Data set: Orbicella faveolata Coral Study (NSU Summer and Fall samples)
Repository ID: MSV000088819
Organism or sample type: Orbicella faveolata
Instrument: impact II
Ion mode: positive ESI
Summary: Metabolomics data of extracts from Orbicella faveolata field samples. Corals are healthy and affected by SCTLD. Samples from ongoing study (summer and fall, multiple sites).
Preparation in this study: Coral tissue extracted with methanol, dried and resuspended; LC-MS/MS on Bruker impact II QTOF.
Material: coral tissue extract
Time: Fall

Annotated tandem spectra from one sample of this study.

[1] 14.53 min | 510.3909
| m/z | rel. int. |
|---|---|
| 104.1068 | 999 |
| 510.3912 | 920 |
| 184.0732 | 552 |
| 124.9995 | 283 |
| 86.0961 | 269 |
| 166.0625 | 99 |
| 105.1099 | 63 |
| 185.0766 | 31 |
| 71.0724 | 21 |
[M+H]+ of LPC O-18:0, C26H56NO6P; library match, given at the level the spectrum supports. (ether lysophosphatidylcholine).
Assigned peaks: 86.0961 C5H12N+ | 104.1068 C5H14NO+ | 124.9995 C2H6O4P+ | 166.0625 C5H13NO3P+ | 510.3912 C26H57NO6P+ (precursor)

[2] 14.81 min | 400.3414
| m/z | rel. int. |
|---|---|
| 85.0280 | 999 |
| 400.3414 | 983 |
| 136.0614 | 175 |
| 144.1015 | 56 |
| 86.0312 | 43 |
Ion formula C23H46NO4+; adduct and structure open. Likely class: Fatty Acyls. Confidence 1.00.
Assigned peaks: 85.0280 C4H5O2+ | 144.1015 C7H14NO2+ | 400.3414 C23H46NO4+ (precursor)

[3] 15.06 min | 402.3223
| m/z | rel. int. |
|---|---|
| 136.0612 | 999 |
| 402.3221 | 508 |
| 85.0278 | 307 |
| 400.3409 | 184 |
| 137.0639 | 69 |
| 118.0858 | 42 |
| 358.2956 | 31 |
C23H40N5O+; most likely C23H39N5O as [M+H]+. No structure assigned. Confidence 0.98.
Candidates for C23H39N5O [M+H]+, with the chance of each: CCCCCCCCCCCCCCCCCC(=O)Nc1ncnc2nc[nH]c12 (in silico) (20%) | not listed (80%)
Assigned peaks: 136.0612 C5H6N5+ | 402.3221 C23H40N5O+ (precursor)

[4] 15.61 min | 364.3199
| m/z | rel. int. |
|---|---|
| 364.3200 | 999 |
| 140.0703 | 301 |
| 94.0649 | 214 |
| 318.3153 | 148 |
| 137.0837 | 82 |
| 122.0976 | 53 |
Ion formula C23H42NO2+; adduct and structure open. Confidence 0.96.
Candidates for C23H41NO2 [M+H]+, with the chance of each: 2-ethyl-1-hexadecyl-3-hydroxypyridin-4-one, CCCCCCCCCCCCCCCCn1ccc(=O)c(O)c1CC (21%) | not listed (79%)
Assigned peaks: 94.0649 C6H8N+ | 137.0837 C8H11NO+• | 140.0703 C7H10NO2+ | 318.3153 C22H40N+ loss of CH2O2 | 364.3200 C23H42NO2+ (precursor)

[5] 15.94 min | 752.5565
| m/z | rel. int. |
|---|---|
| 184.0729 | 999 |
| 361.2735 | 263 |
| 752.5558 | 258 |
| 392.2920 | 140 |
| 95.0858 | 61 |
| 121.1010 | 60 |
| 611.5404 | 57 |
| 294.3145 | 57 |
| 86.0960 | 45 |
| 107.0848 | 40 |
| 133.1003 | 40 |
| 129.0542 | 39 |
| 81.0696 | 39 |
Ion formula C43H79NO7P+; adduct and structure open. Likely class: Glycerophospholipids. Confidence 0.95.
Assigned peaks: 86.0960 C5H12N+ | 95.0858 C7H11+ | 121.1010 C9H13+ | 294.3145 C20H40N+ | 361.2735 C23H37O3+ | 611.5404 C41H71O3+ | 752.5558 C43H79NO7P+ (precursor)
